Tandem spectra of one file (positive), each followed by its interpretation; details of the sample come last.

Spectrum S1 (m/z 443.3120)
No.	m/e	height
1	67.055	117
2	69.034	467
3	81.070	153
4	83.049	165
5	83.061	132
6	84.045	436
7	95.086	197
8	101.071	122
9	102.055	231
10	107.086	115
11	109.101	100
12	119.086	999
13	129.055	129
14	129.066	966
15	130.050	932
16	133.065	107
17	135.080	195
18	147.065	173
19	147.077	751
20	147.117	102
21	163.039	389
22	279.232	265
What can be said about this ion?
C23H43N2O6+; most likely C23H42N2O6 as [M+H]+. No structure assigned. Class: Carboxylic acids and derivatives. Confidence 0.96. RT = 580 s.
Annotated peaks: 67.055 C5H7+; 69.034 C4H5O+; 81.070 C6H9+; 83.049 C5H7O+; 83.061 C4H7N2+; 84.045 C4H6NO+; 95.086 C7H11+; 101.071 C4H9N2O+; 102.055 C4H8NO2+; 107.086 C8H11+; 109.101 C8H13+; 119.086 C9H11+; 129.055 C6H9O3+; 129.066 C5H9N2O2+; 130.050 C5H8NO3+; 133.065 C9H9O+; 135.080 C9H11O+; 147.065 C6H11O4+; 147.077 C5H11N2O3+; 147.117 C11H15+; 163.039 C9H7O3+; 279.232 C18H31O2+

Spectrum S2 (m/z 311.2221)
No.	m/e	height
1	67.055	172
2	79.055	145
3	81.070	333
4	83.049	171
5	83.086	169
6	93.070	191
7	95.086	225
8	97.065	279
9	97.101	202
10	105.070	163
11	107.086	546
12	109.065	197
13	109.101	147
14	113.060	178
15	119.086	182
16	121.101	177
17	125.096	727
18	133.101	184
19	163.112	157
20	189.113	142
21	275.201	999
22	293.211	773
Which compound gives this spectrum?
Composition C18H31O4+; not identified further. Class: Fatty Acyls. Confidence 1.00. RT = 582 s.
Annotated peaks: 67.055 C5H7+; 79.055 C6H7+; 81.070 C6H9+; 83.049 C5H7O+; 83.086 C6H11+; 93.070 C7H9+; 95.086 C7H11+; 97.065 C6H9O+; 97.101 C7H13+; 105.070 C8H9+; 107.086 C8H11+; 109.065 C7H9O+; 109.101 C8H13+; 113.060 C6H9O2+; 119.086 C9H11+; 121.101 C9H13+; 125.096 C8H13O+; 133.101 C10H13+; 163.112 C11H15O+; 189.113 C9H17O4+; 275.201 C18H27O2+ (loss of 2 H2O); 293.211 C18H29O3+ (loss of H2O)

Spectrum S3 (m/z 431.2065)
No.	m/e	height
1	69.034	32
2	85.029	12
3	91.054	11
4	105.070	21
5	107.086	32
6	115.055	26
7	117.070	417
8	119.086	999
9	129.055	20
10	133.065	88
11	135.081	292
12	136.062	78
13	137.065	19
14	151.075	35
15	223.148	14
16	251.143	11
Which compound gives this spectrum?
Best ion formula, uncertain: C24H31O7+. Confidence 0.63. RT = 577 s.
Annotated peaks: 117.070 C9H9+; 119.086 C9H11+; 133.065 C9H9O+; 135.081 C9H11O+

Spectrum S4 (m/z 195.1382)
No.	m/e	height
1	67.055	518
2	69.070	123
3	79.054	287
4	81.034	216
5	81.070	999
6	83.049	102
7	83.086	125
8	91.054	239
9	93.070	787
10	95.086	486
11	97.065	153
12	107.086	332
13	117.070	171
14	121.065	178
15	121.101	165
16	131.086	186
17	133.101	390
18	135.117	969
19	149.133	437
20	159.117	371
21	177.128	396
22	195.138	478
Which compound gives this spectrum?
Composition C12H19O2+; not identified further. Confidence 1.00. RT = 581 s.
Annotated peaks: 67.055 C5H7+; 69.070 C5H9+; 79.054 C6H7+; 81.034 C5H5O+; 81.070 C6H9+; 83.049 C5H7O+; 83.086 C6H11+; 91.054 C7H7+; 93.070 C7H9+; 95.086 C7H11+; 97.065 C6H9O+ (loss of C6H10O); 107.086 C8H11+ (loss of C4H8O2); 117.070 C9H9+ (loss of C3H10O2); 121.065 C8H9O+ (loss of C4H10O); 121.101 C9H13+ (loss of C3H6O2); 131.086 C10H11+ (loss of C2H8O2); 133.101 C10H13+ (loss of C2H6O2); 135.117 C10H15+ (loss of C2H4O2); 149.133 C11H17+ (loss of CH2O2); 159.117 C12H15+ (loss of 2 H2O); 177.128 C12H17O+ (loss of H2O); 195.138 precursor

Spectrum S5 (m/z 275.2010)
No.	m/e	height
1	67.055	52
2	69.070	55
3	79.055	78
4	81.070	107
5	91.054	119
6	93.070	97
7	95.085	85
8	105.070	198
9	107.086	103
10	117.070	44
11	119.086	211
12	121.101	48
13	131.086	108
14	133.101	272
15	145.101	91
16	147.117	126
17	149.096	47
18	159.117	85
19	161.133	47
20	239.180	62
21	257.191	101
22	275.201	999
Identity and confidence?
Composition C18H27O2+; not identified further. Class: Fatty Acyls. May be an in-source fragment. Confidence 1.00. RT = 578 s.
Annotated peaks: 67.055 C5H7+; 69.070 C5H9+; 79.055 C6H7+; 81.070 C6H9+; 91.054 C7H7+; 93.070 C7H9+; 95.085 C7H11+; 105.070 C8H9+; 107.086 C8H11+; 117.070 C9H9+; 119.086 C9H11+; 121.101 C9H13+; 131.086 C10H11+; 133.101 C10H13+; 145.101 C11H13+; 147.117 C11H15+; 149.096 C10H13O+; 159.117 C12H15+; 161.133 C12H17+; 239.180 C18H23+ (loss of 2 H2O); 257.191 C18H25O+ (loss of H2O); 275.201 precursor

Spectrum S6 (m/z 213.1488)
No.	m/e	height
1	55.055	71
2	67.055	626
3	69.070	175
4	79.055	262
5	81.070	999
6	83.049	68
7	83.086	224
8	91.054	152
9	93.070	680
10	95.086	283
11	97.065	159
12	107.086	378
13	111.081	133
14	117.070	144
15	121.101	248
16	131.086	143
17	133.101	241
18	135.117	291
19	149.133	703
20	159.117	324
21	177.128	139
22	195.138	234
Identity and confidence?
Composition C12H21O3+; not identified further. Confidence 1.00. RT = 583 s.
Annotated peaks: 55.055 C4H7+; 67.055 C5H7+; 69.070 C5H9+; 79.055 C6H7+; 81.070 C6H9+; 83.049 C5H7O+; 83.086 C6H11+; 91.054 C7H7+; 93.070 C7H9+; 95.086 C7H11+; 97.065 C6H9O+; 107.086 C8H11+; 111.081 C7H11O+; 117.070 C9H9+ (loss of C3H12O3); 121.101 C9H13+ (loss of C3H8O3); 131.086 C10H11+ (loss of C2H10O3); 133.101 C10H13+ (loss of C2H8O3); 135.117 C10H15+ (loss of C2H6O3); 149.133 C11H17+ (loss of CH2O2 + H2O); 159.117 C12H15+ (loss of 3 H2O); 177.128 C12H17O+ (loss of 2 H2O); 195.138 C12H19O2+ (loss of H2O)

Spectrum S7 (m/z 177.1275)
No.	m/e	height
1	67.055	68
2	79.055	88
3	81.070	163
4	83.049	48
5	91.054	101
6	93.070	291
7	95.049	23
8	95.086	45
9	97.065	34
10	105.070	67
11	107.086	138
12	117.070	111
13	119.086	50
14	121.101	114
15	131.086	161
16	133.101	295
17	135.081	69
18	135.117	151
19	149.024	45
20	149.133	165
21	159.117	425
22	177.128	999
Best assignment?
Composition C12H17O+; not identified further. Confidence 1.00. RT = 580 s.
Annotated peaks: 67.055 C5H7+; 79.055 C6H7+ (loss of C6H10O); 81.070 C6H9+ (loss of C6H8O); 83.049 C5H7O+ (loss of C7H10); 91.054 C7H7+ (loss of C5H10O); 93.070 C7H9+ (loss of C5H8O); 95.049 C6H7O+ (loss of C6H10); 95.086 C7H11+ (loss of C5H6O); 97.065 C6H9O+ (loss of C6H8); 105.070 C8H9+ (loss of C4H8O); 107.086 C8H11+ (loss of C4H6O); 117.070 C9H9+ (loss of C3H8O); 119.086 C9H11+ (loss of C3H6O); 121.101 C9H13+ (loss of C3H4O); 131.086 C10H11+ (loss of C2H6O); 133.101 C10H13+ (loss of C2H4O); 135.081 C9H11O+ (loss of C3H6); 135.117 C10H15+ (loss of C2H2O); 149.133 C11H17+ (loss of CO); 159.117 C12H15+ (loss of H2O); 177.128 precursor

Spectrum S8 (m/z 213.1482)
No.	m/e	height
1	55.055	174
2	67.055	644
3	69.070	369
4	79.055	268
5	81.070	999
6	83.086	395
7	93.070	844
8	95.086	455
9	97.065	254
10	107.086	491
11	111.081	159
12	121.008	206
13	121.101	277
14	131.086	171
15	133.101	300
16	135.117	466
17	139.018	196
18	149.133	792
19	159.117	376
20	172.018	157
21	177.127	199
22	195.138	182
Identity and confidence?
Composition C12H21O3+; not identified further. Confidence 1.00. RT = 578 s.
Annotated peaks: 55.055 C4H7+; 67.055 C5H7+; 69.070 C5H9+; 79.055 C6H7+; 81.070 C6H9+; 83.086 C6H11+; 93.070 C7H9+; 95.086 C7H11+; 97.065 C6H9O+; 107.086 C8H11+; 111.081 C7H11O+; 121.101 C9H13+ (loss of C3H8O3); 131.086 C10H11+ (loss of C2H10O3); 133.101 C10H13+ (loss of C2H8O3); 135.117 C10H15+ (loss of C2H6O3); 149.133 C11H17+ (loss of CH2O2 + H2O); 159.117 C12H15+ (loss of 3 H2O); 177.127 C12H17O+ (loss of 2 H2O); 195.138 C12H19O2+ (loss of H2O)

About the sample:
Species: Bacteroides thetaiotaomicron
Instrument: Q Exactive
Sample: time: 72 h; extract: C18 SPE, methanol-water (1:1); method: C18 reverse phase, positive mode, Q Exactive; strain: VPI-5482; medium: PSB; treatment: Lettuce extract
Title: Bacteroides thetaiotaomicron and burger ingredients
